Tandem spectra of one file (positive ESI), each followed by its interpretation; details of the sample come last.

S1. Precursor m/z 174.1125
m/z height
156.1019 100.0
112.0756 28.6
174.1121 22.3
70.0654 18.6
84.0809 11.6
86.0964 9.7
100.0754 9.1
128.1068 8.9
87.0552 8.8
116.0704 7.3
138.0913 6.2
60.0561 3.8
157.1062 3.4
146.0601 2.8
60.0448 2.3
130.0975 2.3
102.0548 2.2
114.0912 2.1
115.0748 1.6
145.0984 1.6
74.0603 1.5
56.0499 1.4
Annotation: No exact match. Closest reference: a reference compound, CCNC(C(=O)O)C(C)O ([M+H]+ 148.0968), shifted by +26.0157 (+C2H2). So [M+H]+ of C8H15NO3. The scaffold is a hypothesis. Retention 0.5 min.
Fragment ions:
- 56.0499: C3H6N+
- 74.0603: C3H8NO+
- 84.0809: C5H10N+ (C3H6O3 lost)
- 86.0964: C5H12N+ (C3H4O3 lost)
- 100.0754: C5H10NO+ (C3H6O2 lost)
- 102.0548: C4H8NO2+ (C4H8O lost)
- 112.0756: C6H10NO+ (C2H6O2 lost)
- 128.1068: C7H14NO+ (CH2O2 lost)
- 138.0913: C8H12NO+ (2 H2O lost)
- 156.1019: C8H14NO2+ (H2O lost)
- 174.1121: C8H16NO3+ (precursor)

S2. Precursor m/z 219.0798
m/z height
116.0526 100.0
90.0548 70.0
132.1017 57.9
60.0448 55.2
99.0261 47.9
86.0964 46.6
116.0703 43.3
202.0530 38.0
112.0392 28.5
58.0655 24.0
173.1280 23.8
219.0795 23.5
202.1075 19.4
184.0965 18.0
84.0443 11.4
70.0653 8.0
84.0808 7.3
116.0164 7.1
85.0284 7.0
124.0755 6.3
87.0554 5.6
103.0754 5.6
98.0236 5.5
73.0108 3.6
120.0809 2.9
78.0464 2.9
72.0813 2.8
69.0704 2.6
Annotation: Likely formula C8H14N2O3S ([M+H]+, ion C8H15N2O3S+). Likely class: Carboxylic acids and derivatives. Estimated probability 0.88. Retention 0.5 min.
Fragment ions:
- 58.0655: C3H8N+
- 60.0448: C2H6NO+
- 70.0653: C4H8N+
- 84.0443: C4H6NO+
- 84.0808: C5H10N+
- 85.0284: C4H5O2+
- 86.0964: C5H12N+
- 87.0554: C3H7N2O+
- 90.0548: C3H8NO2+
- 98.0236: C4H4NO2+
- 99.0261: C5H7S+
- 103.0754: C5H11O2+
- 112.0392: C5H6NO2+
- 116.0164: C4H6NOS+
- 116.0526: C5H10NS+
- 116.0703: C5H10NO2+
- 124.0755: C7H10NO+ (CH5NO2S lost)
- 132.1017: C6H14NO2+ (C2HNOS lost)
- 202.0530: C8H12NO3S+ (NH3 lost)
- 219.0795: C8H15N2O3S+ (precursor)

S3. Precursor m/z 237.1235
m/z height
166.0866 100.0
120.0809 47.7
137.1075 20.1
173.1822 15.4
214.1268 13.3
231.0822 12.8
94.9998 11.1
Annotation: Likely formula C12H16N2O3 ([M+H]+, ion C12H17N2O3+). Estimated probability 0.96. Retention 0.9 min.
Fragment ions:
- 94.9998: C4HNO2+•
- 120.0809: C8H10N+
- 137.1075: C8H13N2+
- 166.0866: C9H12NO2+ (C3H5NO lost)

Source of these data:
Organism: Rattus
Acquired on: Q Exactive
Preparation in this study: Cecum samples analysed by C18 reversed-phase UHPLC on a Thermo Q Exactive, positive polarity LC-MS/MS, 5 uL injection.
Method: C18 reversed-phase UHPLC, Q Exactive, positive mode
Material: cecum
Study: SEED - Rat Cecum
